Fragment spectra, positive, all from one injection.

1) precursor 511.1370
strong (>30%): 267.0631 [C14H12NaO4+]
medium (5-30%): 251.0700 [C16H11O3+] 265.0854 [C17H13O3+] 268.0661 269.0764 281.0793 285.0735 [C14H14NaO5+]
weak (<5%): 127.0355 137.0959 189.1253 227.0301 245.0827 246.0852 270.0788 282.0881 286.0729 289.0625 299.0927 391.0933 509.1247 509.1725 509.2314
Call: Composition C28H24NaO8+; not identified further. Class: Coumarins and derivatives. Another ion of the same compound would help confirm this. (p = 0.92). Elutes at 226 s.

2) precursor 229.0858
strong (>30%): 229.0861 [precursor]
medium (5-30%): 175.0388 [C10H7O3+ (loss of C4H6)] 213.0540 [C13H9O3+ (loss of CH4)] 214.0613 [C13H10O3+•]
weak (<5%): 131.0483 [C9H7O+ (loss of C5H6O2)] 145.0641 [C10H9O+ (loss of C4H4O2)] 145.1026 147.0445 [C9H7O2+ (loss of C5H6O)] 157.0630 158.0714 159.0437 [C10H7O2+ (loss of C4H6O)] 173.0582 176.0423 183.0809 [C13H11O+ (loss of CH2O2)] 185.0594 [C12H9O2+ (loss of C2H4O)] 186.0665 [C12H10O2+•] 187.0400 187.0746 [C12H11O2+ (loss of C2H2O)] 189.0544 [C11H9O3+ (loss of C3H4)] 201.0544 [C12H9O3+ (loss of C2H4)] 211.0742 [C14H11O2+ (loss of H2O)] 215.0646
Call: Likely formula C14H12O3 ([M+H]+, ion C14H13O3+). (p = 0.96). Elutes at 218 s.
Possible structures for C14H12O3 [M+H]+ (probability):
- Seselin, CC1(C)C=Cc2c(ccc3ccc(=O)oc23)O1, p=19%
- Xanthyletin, CC1(C)C=Cc2cc3ccc(=O)oc3cc2O1, p=11%
- not listed, p=70%

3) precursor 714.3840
strong (>30%): 169.1338 [C9H17N2O+] 197.1291 [C10H17N2O2+] 714.3830 [precursor]
medium (5-30%): 136.0762 [C8H10NO+] 170.1372 198.1319 295.0590 [C17H11O5+] 360.1928 500.2538 518.2639 [C30H36N3O5+] 696.3762 697.3786 [C35H51N7O8+•]
weak (<5%): 221.0916 [C11H13N2O3+] 238.1186 [C11H16N3O3+] 256.1300 294.1801 [C15H24N3O3+] 304.1291 322.1401 375.1688 417.2172 [C26H29N2O3+] 615.3159 686.3845 [C34H52N7O8+ (loss of CO)]
Call: Likely formula C35H51N7O9 ([M+H]+, ion C35H52N7O9+). Class: Carboxylic acids and derivatives. (p = 0.97). Elutes at 211 s.
Possible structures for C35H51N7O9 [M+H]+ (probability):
- CC(C)C1NC(=O)C2CCCN2C(=O)C(C(C)C)NC(=O)C2CCCN2C(=O)C(C(C)O)NC(=O)CNC(=O)C(Cc2ccc(O)cc2)NC1=O (in silico), p=21%
- not listed, p=79%

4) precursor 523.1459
strong (>30%): 207.0656 [C11H11O4+]
medium (5-30%): 105.0333 [C7H5O+] 119.0510 147.0430 [C9H7O2+] 175.0394 [C10H7O3+] 176.0441 208.0693 254.1189 255.1196 369.1179 [C17H21O9+]
weak (<5%): 161.1319 179.0705 189.0531 209.0733 229.0848 [C14H13O3+] 243.1163 256.1257 259.0979 265.0826 283.0550 351.1097 370.1218
Call: Likely formula C24H26O13 ([M+H]+, ion C24H27O13+). Class: Organooxygen compounds. (p = 0.98). Elutes at 183 s.

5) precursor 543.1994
strong (>30%): 283.0947 [C15H16NaO4+]
medium (5-30%): 243.1024 [C15H15O3+] 281.0791 [C15H14NaO4+] 284.0979 301.1050 [C15H18NaO5+]
weak (<5%): 213.0385 244.1068 261.1126 262.1165 282.0839 282.1088 285.1011 299.0894 302.1082
Call: Composition C30H32NaO8+; not identified further. (p = 0.94). Elutes at 235 s.

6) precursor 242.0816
strong (>30%): 242.0816 [precursor]
medium (5-30%): 200.0707 [C12H10NO2+ (loss of C2H2O)] 227.0580 [C13H9NO3+•]
weak (<5%): 131.0490 [C9H7O+] 153.0591 167.0754 168.0802 [C12H10N+ (loss of C2H2O3)] 170.0602 [C11H8NO+ (loss of C3H4O2)] 172.0766 173.0841 174.0920 181.0510 185.0471 187.0395 [C11H7O3+ (loss of C3H5N)] 189.0539 [C11H9O3+ (loss of C3H3N)] 196.0754 [C13H10NO+ (loss of CH2O2)] 198.0556 [C12H8NO2+ (loss of C2H4O)] 199.0617 [C12H9NO2+•] 201.0557 214.0878 224.0687 228.0586
Call: Likely formula C14H11NO3 ([M+H]+, ion C14H12NO3+). Class: Quinolines and derivatives. (p = 0.98). Elutes at 250 s.
Possible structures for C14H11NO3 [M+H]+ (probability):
- 1,3-dihydroxy-N-methylacridone, Cn1c2ccccc2c(=O)c2c(O)cc(O)cc21, p=49%
- 3,8-dihydroxy-5-methylphenanthridin-6-one, Cn1c(=O)c2cc(O)ccc2c2ccc(O)cc21, p=6%
- 1,3-dihydroxy-8-methyl-10H-acridin-9-one, Cc1cccc2[nH]c3cc(O)cc(O)c3c(=O)c12, p=5%
- not listed, p=40%

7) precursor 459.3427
strong (>30%): 213.0762 [C10H13O5+] 296.2584 [C18H34NO2+] 314.2691 [C18H36NO3+] 459.3426 [precursor]
medium (5-30%): 146.0806 [C6H12NO3+] 229.0472 229.0867 [C14H13O3+] 230.0899 251.0641 278.2486 [C18H32NO+] 279.2497 297.2639 315.2717
weak (<5%): 84.0461 128.0685 147.0425 149.1325 180.0410 183.0291 195.0653 [C10H11O4+] 207.0650 214.0801
Call: Likely formula C24H46N2O6 ([M+H]+, ion C24H47N2O6+). Class: Organooxygen compounds. (p = 0.96). Elutes at 169 s.

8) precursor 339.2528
strong (>30%): 161.1324 [C12H17+] 179.1433 [C12H19O+] 201.1633 219.1746 [C15H23O+] 339.2546 [precursor]
medium (5-30%): 81.0707 [C6H9+] 105.0698 [C8H9+] 119.0864 [C9H11+] 123.0826 131.0843 133.1011 [C10H13+] 145.1010 [C11H13+] 159.1171 [C12H15+] 162.1369 163.1114 [C11H15O+] 173.1310 177.1618 220.1796 237.1846 [C15H25O2+] 238.1879 282.0909 321.2404
Call: Likely formula C20H34O4 ([M+H]+, ion C20H35O4+). (p = 0.91). Elutes at 245 s.

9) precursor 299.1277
strong (>30%): 189.0546 [C11H9O3+] 257.1168 [C16H17O3+ (loss of C2H2O)] 281.1176 [C18H17O3+ (loss of H2O)]
medium (5-30%): 123.0804 [C8H11O+] 131.0488 [C9H7O+] 159.0446 [C10H7O2+] 175.0383 [C10H7O3+] 177.0559 199.0393 [C12H7O3+] 203.0713 205.0526 215.0706 [C13H11O3+ (loss of C5H8O)] 229.0851 [C14H13O3+ (loss of C4H6O)] 255.1050 282.1213 299.1260 [precursor]
weak (<5%): 173.0570 187.0428 195.0833 258.1170 271.0586 280.0768
Call: Composition C18H19O4+; not identified further. (p = 0.99). Elutes at 249 s.

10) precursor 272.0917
strong (>30%): 226.0860 [C14H12NO2+ (loss of CH2O2)] 256.1321 257.0683 [C14H11NO4+•] 272.0921 [precursor]
medium (5-30%): 172.0768 202.0839 211.0632 214.0490 [C12H8NO3+ (loss of C3H6O)] 224.1073 242.0443 [C13H8NO4+ (loss of C2H6)] 257.1387 258.0708
weak (<5%): 146.0602 181.0852 182.0577 183.0680 184.0753 198.0917 209.0863 212.0706 229.0738 241.1088
Call: Likely formula C15H13NO4 ([M+H]+, ion C15H14NO4+). (p = 0.97). Elutes at 262 s.

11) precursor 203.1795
strong (>30%): 147.1159 [C11H15+ (loss of C4H8)] 203.1798 [precursor]
medium (5-30%): 95.0853 [C7H11+] 105.0691 [C8H9+ (loss of C7H14)] 107.0861 [C8H11+ (loss of C7H12)] 109.1022 119.0853 [C9H11+ (loss of C6H12)] 121.1025 128.0639 133.1014 [C10H13+ (loss of C5H10)] 145.1011 [C11H13+ (loss of C4H10)] 161.1366 172.0765 174.1390 175.1575
weak (<5%): 81.0746 92.0553 122.0012 123.1145 152.1090 161.0490 191.0371
Call: Composition C15H23+; not identified further. (p = 1.00). Elutes at 255 s.

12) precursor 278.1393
strong (>30%): 243.1025 [C15H15O3+ (loss of H2O + NH3)]
medium (5-30%): 131.0486 [C9H7O+] 159.0436 [C10H7O2+] 175.0383 [C10H7O3+] 187.0391 189.0547 [C11H9O3+ (loss of C4H11NO)] 201.0545 [C12H9O3+ (loss of C3H11NO)] 219.1759 244.1065
weak (<5%): 145.0661 145.1032 159.1178 160.0494 173.0591 190.0588 200.0447 201.1632 202.0601 212.0836 213.0557 215.0697 245.1077
Call: Likely formula C15H16O4 ([M+NH4]+, ion C15H20NO4+). Class: Coumarins and derivatives. (p = 1.00). Elutes at 233 s.

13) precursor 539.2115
strong (>30%): 175.0386 [C10H7O3+] 231.1015 [C14H15O3+]
medium (5-30%): 176.0419 232.1053 280.1183 393.1554 [C20H25O8+] 394.1567
weak (<5%): 85.0279 [C4H5O2+] 111.0421 116.0711 129.0558 147.0440 147.0653 162.0755 189.0538 229.0861 273.1129 281.0788 299.0867 323.1307 341.1411 377.1609
Call: Likely formula C26H34O12 ([M+H]+, ion C26H35O12+). Class: Coumarins and derivatives. (p = 0.96). Elutes at 170 s.
Possible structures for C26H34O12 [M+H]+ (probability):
- CC(C)=CCc1c(OC2OC(COC3OC(C)C(O)C(O)C3O)C(O)C(O)C2O)ccc2ccc(=O)oc12 (in silico), p=18%
- not listed, p=82%

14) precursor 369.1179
strong (>30%): 175.0391 [C10H7O3+] 207.0657 [C11H11O4+]
medium (5-30%): 119.0490 [C8H7O+] 147.0429 208.0695 351.1057 [C17H19O8+ (loss of H2O)]
weak (<5%): 81.0337 85.0288 97.0288 109.0271 132.0216 134.0607 157.0392 176.0410 179.0677 185.0609 189.0567 204.0732 205.0508 225.0795 352.1084 369.1218 [precursor]
Call: Composition C17H21O9+; not identified further. Class: Cinnamic acids and derivatives. (p = 1.00). Elutes at 160 s.

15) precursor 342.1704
strong (>30%): 105.0337 [C7H5O+]
medium (5-30%): 106.0359 202.1220 [C13H16NO+] 220.1328 [C13H18NO2+] 270.0767 [C15H12NO4+ (loss of C5H12)] 324.1605 [C20H22NO3+ (loss of H2O)] 342.1728 [precursor]
weak (<5%): 77.0357 81.0323 85.0663 120.0796 160.0695 201.0011 207.0702 213.0563 221.1181 221.1427 255.0563 271.0774 306.1565 325.1606 340.1232
Call: Composition C20H24NO4+; not identified further. (p = 1.00). Elutes at 179 s.

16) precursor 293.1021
strong (>30%): 233.0809 [C13H13O4+ (loss of C2H4O2)] 293.1026 [precursor]
medium (5-30%): 189.0549 [C11H9O3+] 205.0502 [C11H9O4+ (loss of C4H8O2)] 217.0495 [C12H9O4+ (loss of C3H8O2)] 221.0450 [C11H9O5+ (loss of C4H8O)] 234.0836 251.0681 257.0802 [C15H13O4+ (loss of 2 H2O)] 275.0924 [C15H15O5+ (loss of H2O)]
weak (<5%): 134.0597 137.0602 165.0530 177.0548 201.0535 219.0324 222.0492 245.0831 252.0741 256.1328 269.0754 276.0959
Call: Likely formula C15H16O6 ([M+H]+, ion C15H17O6+). (p = 0.99). Elutes at 198 s.
Possible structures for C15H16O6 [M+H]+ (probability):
- Grandmarin, COc1cc2c(c3oc(=O)ccc13)C(O)C(O)C(C)(C)O2, p=32%
- not listed, p=68%

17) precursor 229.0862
strong (>30%): 229.0866 [precursor]
medium (5-30%): 175.0389 [C10H7O3+ (loss of C4H6)] 213.0547 [C13H9O3+ (loss of CH4)] 214.0620 [C13H10O3+•]
weak (<5%): 131.0491 [C9H7O+ (loss of C5H6O2)] 147.0440 [C9H7O2+ (loss of C5H6O)] 155.0861 [C12H11+ (loss of C2H2O3)] 159.0448 [C10H7O2+ (loss of C4H6O)] 171.0421 173.0598 [C11H9O2+ (loss of C3H4O)] 173.0967 [C12H13O+ (loss of C2O2)] 176.0434 185.0595 [C12H9O2+ (loss of C2H4O)] 186.0662 187.0401 187.0756 [C12H11O2+ (loss of C2H2O)] 197.0591 [C13H9O2+ (loss of CH4O)] 199.0391 [C12H7O3+ (loss of C2H6)] 201.0571 201.0917 [C13H13O2+ (loss of CO)] 211.0762 [C14H11O2+ (loss of H2O)] 215.0673
Call: Composition C14H13O3+; not identified further. (p = 1.00). Elutes at 253 s.

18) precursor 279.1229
strong (>30%): 279.1237 [precursor]
medium (5-30%): 161.0592 [C10H9O2+] 189.0548 [C11H9O3+ (loss of C4H10O2)] 190.0628 [C11H10O3+•] 261.0771
weak (<5%): 105.0336 [C7H5O+] 131.0493 [C9H7O+] 147.0438 [C9H7O2+] 159.0431 [C10H7O2+] 175.0391 [C10H7O3+] 176.0478 177.0540 [C10H9O3+] 189.0182 191.0691 203.0723 205.0512 229.0862 [C14H13O3+ (loss of CH6O2)] 243.0675 247.1026 261.1119 [C15H17O4+ (loss of H2O)] 262.0799 277.1792
Call: Likely formula C15H18O5 ([M+H]+, ion C15H19O5+). Class: Coumarins and derivatives. (p = 0.98). Elutes at 182 s.
Possible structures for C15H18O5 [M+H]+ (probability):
- Ulopterol, COc1cc2oc(=O)ccc2cc1CC(O)C(C)(C)O, p=34%
- not listed, p=66%

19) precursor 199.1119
strong (>30%): 157.0648 [C11H9O+ (loss of C3H6)] 199.1120
medium (5-30%): 107.0506 117.0712 128.0607 129.0696 [C10H9+ (loss of C4H6O)] 131.0496 [C9H7O+ (loss of C5H8)] 141.0694 [C11H9+ (loss of C3H6O)] 143.0848 [C11H11+ (loss of C3H4O)] 145.0643 [C10H9O+ (loss of C4H6)] 158.0738 169.0639 [C12H9O+ (loss of C2H6)] 170.0718 [C12H10O+•] 171.0830 171.1182 183.0791 184.0872 [C13H12O+•]
weak (<5%): 115.0524 156.0943 159.0793 166.0797 185.0918
Call: Composition C14H15O+; not identified further. (p = 1.00). Elutes at 276 s.

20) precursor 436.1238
strong (>30%): 274.0712 [C14H12NO5+] 436.1242 [precursor]
medium (5-30%): 231.0530 275.0745
weak (<5%): 105.0323 203.0560 230.0454 232.0563 259.0495 276.0774
Call: Likely formula C20H21NO10 ([M+H]+, ion C20H22NO10+). (p = 0.92). Elutes at 206 s.

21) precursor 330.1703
strong (>30%): 228.1019 [C14H14NO2+] 330.1695
medium (5-30%): 174.0545 [C10H8NO2+] 186.0547 [C11H8NO2+] 229.1058 246.1131 [C14H16NO3+ (loss of C5H8O)] 328.1642
weak (<5%): 93.0708 158.0603 162.0534 163.0403 175.0583 182.0968 186.0892 189.0559 200.1073 210.0920 [C14H12NO+] 211.0937 213.0759 239.0683 247.1157 286.1165
Call: Likely formula C19H23NO4 ([M+H]+, ion C19H24NO4+). Class: Quinolines and derivatives. (p = 0.94). Elutes at 277 s.

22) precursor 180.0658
strong (>30%): 86.0232 [C3H4NO2+ (loss of C6H6O)] 121.0284 [C7H5O2+ (loss of C2H5NO)] 180.0671 [precursor]
medium (5-30%): 93.0687 104.0333 [C3H6NO3+ (loss of C6H4)] 105.0338 [C7H5O+ (loss of C2H5NO2)] 119.0478 122.0308 137.0613 147.0445 149.0475 [C8H7NO2+•] 151.0753 157.9932 161.0607 164.0484 166.0519 177.0471 178.0498
weak (<5%): 109.0297 121.0630 128.0755 159.0818
Call: Likely formula C9H9NO3 ([M+H]+, ion C9H10NO3+). (p = 0.93). Elutes at 262 s.
Possible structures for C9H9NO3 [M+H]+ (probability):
- N-Acetyl-2-hydroxybenzamide, CC(=O)NC(=O)c1ccccc1O, p=24%
- 1-(4-hydroxyphenyl)-2-methoxyiminoethanone, CON=CC(=O)c1ccc(O)cc1, p=7%
- not listed, p=69%

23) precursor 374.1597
strong (>30%): 285.0628 [C15H11NO5+•] 300.0861 [C16H14NO5+ (loss of C4H10O)] 356.1496 [C20H22NO5+ (loss of H2O)]
medium (5-30%): 286.0663 301.0894 374.1603 [precursor]
weak (<5%): 105.0346 212.0701 229.0721 242.0411 257.0681 267.1060 270.0390 273.0638 284.0553 302.0909 303.1009 357.1535
Call: Likely formula C20H23NO6 ([M+H]+, ion C20H24NO6+). Class: Quinolines and derivatives. (p = 1.00). Elutes at 258 s.

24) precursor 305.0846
strong (>30%): 189.0542 [C11H9O3+] 243.1016 [C15H15O3+ (loss of CH2OS)]
medium (5-30%): 99.0426 131.0493 [C9H7O+] 159.0435 [C10H7O2+] 173.0600 [C11H9O2+] 175.0383 [C10H7O3+] 187.0398 [C11H7O3+] 201.0538 [C12H9O3+] 244.1059 287.0739 [C16H15O3S+ (loss of H2O)] 305.0864 [precursor]
weak (<5%): 103.0218 190.0608 202.0580 203.0736 213.0553 [C13H9O3+ (loss of C3H8OS)] 225.0517 235.0421 253.0867 255.1049 276.1139
Call: Level 4: C16H17O4S+. Elutes at 209 s.

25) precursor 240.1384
strong (>30%): 105.0700 [C8H9+] 240.1383 [precursor]
medium (5-30%): 91.0536 [C7H7+] 106.0743 130.0668 131.0501 187.0401 189.0539 222.1301
weak (<5%): 79.0542 103.0569 105.0336 [C7H5O+] 118.0654 [C8H8N+] 119.0490 130.0445 148.0757 159.0438 173.0599 175.0412 201.0596 203.0761 223.1320
Call: Composition C16H18NO+; not identified further. (p = 1.00). Elutes at 240 s.

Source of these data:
Sample origin: Citrus sinensis
Instrument: maXis 4G
Preparation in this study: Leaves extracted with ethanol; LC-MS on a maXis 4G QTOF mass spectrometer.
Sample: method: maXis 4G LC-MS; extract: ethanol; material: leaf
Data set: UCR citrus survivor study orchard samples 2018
